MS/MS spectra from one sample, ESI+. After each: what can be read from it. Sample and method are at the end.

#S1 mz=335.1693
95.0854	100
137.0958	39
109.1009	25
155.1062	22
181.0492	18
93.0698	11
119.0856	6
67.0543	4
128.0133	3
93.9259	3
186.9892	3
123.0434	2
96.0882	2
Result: Likely formula C15H26O8 ([M+H]+, ion C15H27O8+). (p = 0.73). RT 6.4 min.
Peak assignments: 67.0543 = C5H7+; 93.0698 = C7H9+; 95.0854 = C7H11+; 109.1009 = C8H13+; 119.0856 = C9H11+; 137.0958 = C9H13O+ (C6H14O7 lost); 155.1062 = C9H15O2+ (C6H12O6 lost); 181.0492 = C9H9O4+ (C6H18O4 lost)

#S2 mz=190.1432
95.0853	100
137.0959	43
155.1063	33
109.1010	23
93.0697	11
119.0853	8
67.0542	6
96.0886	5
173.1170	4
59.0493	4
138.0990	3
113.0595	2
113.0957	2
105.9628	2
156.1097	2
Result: The ion is C9H20NO3+. (p = 1.00). RT 6.5 min.
Peak assignments: 67.0542 = C5H7+ (C4H13NO3 lost); 93.0697 = C7H9+ (C2H11NO3 lost); 95.0853 = C7H11+ (C2H9NO3 lost); 109.1010 = C8H13+ (CH7NO3 lost); 119.0853 = C9H11+ (H9NO3 lost); 137.0959 = C9H13O+ (2 H2O + NH3 lost); 155.1063 = C9H15O2+ (H2O + NH3 lost); 173.1170 = C9H17O3+ (NH3 lost)

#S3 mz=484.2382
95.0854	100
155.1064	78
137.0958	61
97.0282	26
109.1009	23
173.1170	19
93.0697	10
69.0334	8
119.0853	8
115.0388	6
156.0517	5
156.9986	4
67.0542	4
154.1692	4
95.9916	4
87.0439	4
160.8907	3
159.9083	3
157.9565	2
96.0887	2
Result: Likely formula C20H34O12 ([M+NH4]+, ion C20H38NO12+). Class: Fatty Acyls. (p = 0.98). RT 6.4 min.
Peak assignments: 69.0334 = C4H5O+; 93.0697 = C7H9+; 95.0854 = C7H11+; 97.0282 = C5H5O2+; 109.1009 = C8H13+; 115.0388 = C5H7O3+; 119.0853 = C9H11+; 137.0958 = C9H13O+; 155.1064 = C9H15O2+; 173.1170 = C9H17O3+

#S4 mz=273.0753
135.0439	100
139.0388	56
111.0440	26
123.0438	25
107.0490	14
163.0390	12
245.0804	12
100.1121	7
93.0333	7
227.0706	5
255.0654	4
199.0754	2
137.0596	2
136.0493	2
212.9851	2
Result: Level 3: related to the [M+H]+ ion of Dihydrodaidzein, O=C1c2ccc(O)cc2OCC1c1ccc(O)cc1, with +O (+15.9949 Da). So [M+H]+ of C15H12O5. The link is tentative. RT 6.5 min.
Peak assignments: 93.0333 = C6H5O+ (C9H8O4 lost); 107.0490 = C7H7O+ (C8H6O4 lost); 111.0440 = C6H7O2+ (C9H6O3 lost); 123.0438 = C7H7O2+ (C8H6O3 lost); 135.0439 = C8H7O2+ (C7H6O3 lost); 137.0596 = C8H9O2+ (C7H4O3 lost); 139.0388 = C7H7O3+ (C8H6O2 lost); 163.0390 = C9H7O3+ (C6H6O2 lost); 199.0754 = C13H11O2+ (C2H2O3 lost); 227.0706 = C14H11O3+ (CH2O2 lost); 245.0804 = C14H13O4+ (CO lost); 255.0654 = C15H11O4+ (H2O lost)

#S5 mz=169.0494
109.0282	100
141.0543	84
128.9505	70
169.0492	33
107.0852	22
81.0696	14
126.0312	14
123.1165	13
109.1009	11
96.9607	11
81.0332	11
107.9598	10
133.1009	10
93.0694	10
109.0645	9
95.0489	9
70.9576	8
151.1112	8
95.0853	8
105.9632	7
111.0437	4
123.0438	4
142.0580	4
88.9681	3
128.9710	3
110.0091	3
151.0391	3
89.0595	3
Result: Likely formula C8H8O4 ([M+H]+, ion C8H9O4+). (p = 0.98). RT 6.5 min.
Chance of each structure for C8H8O4 [M+H]+: 2,6-Dimethoxyquinone, COC1=CC(=O)C=C(OC)C1=O: 0.16; 2,5-Dimethoxy-1,4-benzoquinone, COC1=CC(=O)C(OC)=CC1=O: 0.10; 4,5-dimethoxycyclohexa-3,5-diene-1,2-dione, COC1=CC(=O)C(=O)C=C1OC: 0.04; 3,5-dimethoxycyclohexa-3,5-diene-1,2-dione, COC1=CC(=O)C(=O)C(OC)=C1: 0.04; not listed: 0.66
Peak assignments: 81.0332 = C5H5O+ (C3H4O3 lost); 81.0696 = C6H9+ (C2O4 lost); 95.0489 = C6H7O+ (C2H2O3 lost); 109.0282 = C6H5O2+ (C2H4O2 lost); 111.0437 = C6H7O2+ (C2H2O2 lost); 126.0312 = C6H6O3+•; 141.0543 = C7H9O3+ (CO lost); 169.0492 = C8H9O4+ (precursor)

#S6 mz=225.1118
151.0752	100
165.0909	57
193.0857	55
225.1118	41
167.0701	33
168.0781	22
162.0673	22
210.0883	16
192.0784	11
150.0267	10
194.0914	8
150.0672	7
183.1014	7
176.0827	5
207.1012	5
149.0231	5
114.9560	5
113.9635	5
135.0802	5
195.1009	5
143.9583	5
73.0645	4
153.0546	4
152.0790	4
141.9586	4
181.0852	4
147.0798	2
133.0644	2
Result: The ion is C12H17O4+. (p = 0.99). RT 6.5 min.
Peak assignments: 73.0645 = C4H9O+ (C8H8O3 lost); 135.0802 = C9H11O+ (C3H6O3 lost); 151.0752 = C9H11O2+ (C3H6O2 lost); 153.0546 = C8H9O3+ (C4H8O lost); 162.0673 = C10H10O2+•; 165.0909 = C10H13O2+ (C2H4O2 lost); 167.0701 = C9H11O3+ (C3H6O lost); 168.0781 = C9H12O3+•; 183.1014 = C10H15O3+ (C2H2O lost); 192.0784 = C11H12O3+•; 193.0857 = C11H13O3+ (CH4O lost); 195.1009 = C11H15O3+ (CH2O lost); 207.1012 = C12H15O3+ (H2O lost); 210.0883 = C11H14O4+•; 225.1118 = C12H17O4+ (precursor)

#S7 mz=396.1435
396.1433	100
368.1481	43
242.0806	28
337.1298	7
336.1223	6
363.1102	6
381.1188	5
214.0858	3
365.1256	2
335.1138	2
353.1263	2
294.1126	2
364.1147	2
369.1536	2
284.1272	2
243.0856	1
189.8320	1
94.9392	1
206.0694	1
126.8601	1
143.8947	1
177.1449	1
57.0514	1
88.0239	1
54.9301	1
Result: Likely formula C22H21NO6 ([M+H]+, ion C22H22NO6+). (p = 0.88). RT 6.6 min.
Chance of each structure for C22H21NO6 [M+H]+: COc1cc(O)c(-c2ccc3cc4c(cc3c2N(C)C=O)OCCO4)cc1OC (in silico): 0.10; not listed: 0.90
Peak assignments: 214.0858 = C13H12NO2+ (C9H10O4 lost); 242.0806 = C14H12NO3+ (C8H10O3 lost); 294.1126 = C18H16NO3+ (C4H6O3 lost); 336.1223 = C20H18NO4+ (C2H4O2 lost); 337.1298 = C20H19NO4+•; 363.1102 = C21H17NO5+•; 368.1481 = C21H22NO5+ (CO lost); 381.1188 = C21H19NO6+•; 396.1433 = C22H22NO6+ (precursor)

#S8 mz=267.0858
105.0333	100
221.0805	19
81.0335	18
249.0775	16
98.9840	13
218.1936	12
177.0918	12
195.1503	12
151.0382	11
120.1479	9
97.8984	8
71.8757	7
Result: The ion is C13H15O6+. (p = 0.94). RT 6.4 min.
Chance of each structure: O=C(OC1C2OCC(O2)C(O)C1O)c1ccccc1 as [M+H]+: 0.11; vacciniin, O=C(OCC1OC(O)C(O)C(O)C1O)c1ccccc1 as [M+H-H2O]+: 0.08; 2,4,5-trihydroxy-6-(hydroxymethyl)oxan-3-yl benzoate, O=C(OC1C(O)OC(CO)C(O)C1O)c1ccccc1 as [M+H-H2O]+: 0.06; Benzoyl-beta-D-glucoside, O=C(OC1OC(CO)C(O)C(O)C1O)c1ccccc1 as [M+H-H2O]+: 0.05; not listed: 0.70
Peak assignments: 81.0335 = C5H5O+ (C8H10O5 lost); 105.0333 = C7H5O+ (C6H10O5 lost); 151.0382 = C8H7O3+ (C5H8O3 lost); 221.0805 = C12H13O4+ (CH2O2 lost)

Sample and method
Organisms in the study include: Aspergillaceae sp., Meruliaceae sp.
MS platform: Q Exactive Plus
Run details: material: unwetted wood shavings; extract: 50/50 methanol/water
Dataset: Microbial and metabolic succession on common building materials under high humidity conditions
